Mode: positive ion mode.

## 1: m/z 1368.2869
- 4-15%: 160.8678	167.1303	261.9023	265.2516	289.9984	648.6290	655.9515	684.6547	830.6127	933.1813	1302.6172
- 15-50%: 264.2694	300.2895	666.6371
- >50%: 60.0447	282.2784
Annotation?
The ion is C84H171N2O10+. Likely class: Sphingolipids. This ion alone may not settle the call. Retention 406 s.
Peak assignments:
- m/z 60.0447 C2H6NO+
- m/z 264.2694 C18H34N+
- m/z 265.2516 C18H33O+
- m/z 282.2784 C18H36NO+
- m/z 300.2895 C18H38NO2+

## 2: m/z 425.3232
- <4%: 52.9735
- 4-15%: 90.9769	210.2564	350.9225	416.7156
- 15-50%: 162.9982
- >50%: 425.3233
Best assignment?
No annotation. Retention 428 s.

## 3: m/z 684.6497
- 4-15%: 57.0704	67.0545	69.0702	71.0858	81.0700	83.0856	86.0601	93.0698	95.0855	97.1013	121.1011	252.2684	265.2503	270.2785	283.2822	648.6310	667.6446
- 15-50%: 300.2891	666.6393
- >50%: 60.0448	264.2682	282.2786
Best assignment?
The ion is C42H86NO5+. Retention 400 s.
Peak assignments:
- m/z 57.0704 C4H9+
- m/z 60.0448 C2H6NO+
- m/z 67.0545 C5H7+
- m/z 69.0702 C5H9+
- m/z 71.0858 C5H11+
- m/z 81.0700 C6H9+
- m/z 83.0856 C6H11+
- m/z 86.0601 C4H8NO+
- m/z 93.0698 C7H9+
- m/z 95.0855 C7H11+
- m/z 97.1013 C7H13+
- m/z 121.1011 C9H13+
- m/z 252.2684 C17H34N+
- m/z 264.2682 C18H34N+
- m/z 270.2785 C17H36NO+
- m/z 282.2786 C18H36NO+
- m/z 300.2891 C18H38NO2+
- m/z 648.6310 C42H82NO3+ loss of 2 H2O
- m/z 666.6393 C42H84NO4+ loss of H2O

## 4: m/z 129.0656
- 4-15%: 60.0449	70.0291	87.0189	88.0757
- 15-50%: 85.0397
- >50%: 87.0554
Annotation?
The ion is C5H9N2O2+. Retention 377 s.
Peak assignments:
- m/z 60.0449 C2H6NO+ loss of C3H3NO
- m/z 70.0291 C3H4NO+ loss of C2H5NO
- m/z 85.0397 C3H5N2O+ loss of C2H4O
- m/z 87.0189 C2H3N2O2+ loss of C3H6
- m/z 87.0554 C3H7N2O+ loss of C2H2O

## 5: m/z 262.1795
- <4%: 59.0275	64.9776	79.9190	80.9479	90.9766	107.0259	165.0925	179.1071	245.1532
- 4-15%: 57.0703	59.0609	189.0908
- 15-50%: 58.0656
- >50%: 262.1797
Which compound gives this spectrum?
The ion is C16H24NO2+. Retention 461 s.
Peak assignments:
- m/z 57.0703 C4H9+
- m/z 58.0656 C3H8N+
- m/z 179.1071 C11H15O2+ loss of C5H9N
- m/z 189.0908 C12H13O2+ loss of C4H11N
- m/z 245.1532 C16H21O2+ loss of NH3
- m/z 262.1797 C16H24NO2+ (precursor)

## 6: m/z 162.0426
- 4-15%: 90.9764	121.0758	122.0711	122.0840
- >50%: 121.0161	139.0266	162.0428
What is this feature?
No annotation. Retention 427 s.

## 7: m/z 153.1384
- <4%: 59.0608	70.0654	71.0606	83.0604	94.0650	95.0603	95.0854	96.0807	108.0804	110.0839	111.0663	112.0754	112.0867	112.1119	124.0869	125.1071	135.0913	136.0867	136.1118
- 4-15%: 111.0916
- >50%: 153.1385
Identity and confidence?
The ion is C9H17N2+. Retention 491 s.
Peak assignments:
- m/z 59.0608 C2H7N2+ loss of C7H10
- m/z 70.0654 C4H8N+ loss of C5H9N
- m/z 71.0606 C3H7N2+ loss of C6H10
- m/z 83.0604 C4H7N2+ loss of C5H10
- m/z 94.0650 C6H8N+ loss of C3H9N
- m/z 95.0603 C5H7N2+ loss of C4H10
- m/z 95.0854 C7H11+ loss of C2H6N2
- m/z 96.0807 C6H10N+ loss of C3H7N
- m/z 108.0804 C7H10N+ loss of C2H7N
- m/z 111.0916 C6H11N2+ loss of C3H6
- m/z 112.1119 C7H14N+ loss of C2H3N
- m/z 125.1071 C7H13N2+ loss of C2H4
- m/z 136.1118 C9H14N+ loss of NH3
- m/z 153.1385 C9H17N2+ (precursor)

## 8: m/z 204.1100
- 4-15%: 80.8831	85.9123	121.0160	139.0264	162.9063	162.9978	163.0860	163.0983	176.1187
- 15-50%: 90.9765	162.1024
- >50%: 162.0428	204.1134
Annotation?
Unassigned. Retention 425 s.

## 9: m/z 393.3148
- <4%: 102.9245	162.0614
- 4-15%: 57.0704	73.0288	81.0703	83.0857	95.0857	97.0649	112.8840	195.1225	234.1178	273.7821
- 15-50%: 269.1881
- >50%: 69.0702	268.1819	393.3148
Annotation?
The ion is C28H41O+. Likely class: Steroids and steroid derivatives. Retention 389 s.
Candidates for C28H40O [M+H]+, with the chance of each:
- CC(C)C(C)C=CC(C)C1CC=C2C3=C(CCC21C)C1(C)CCC(=O)C=C1CC3 (in silico) (0.10)
- not listed (0.90)
Peak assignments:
- m/z 57.0704 C4H9+
- m/z 69.0702 C5H9+
- m/z 81.0703 C6H9+
- m/z 83.0857 C6H11+
- m/z 95.0857 C7H11+
- m/z 97.0649 C6H9O+
- m/z 268.1819 C19H24O+•
- m/z 393.3148 C28H41O+ (precursor)

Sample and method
Source given for the study: environmental samples
Mass spectrometer: Q Exactive
Preparation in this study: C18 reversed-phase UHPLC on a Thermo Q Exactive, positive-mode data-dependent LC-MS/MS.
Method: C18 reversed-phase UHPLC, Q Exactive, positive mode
Study: EMP 500 Metabolomics
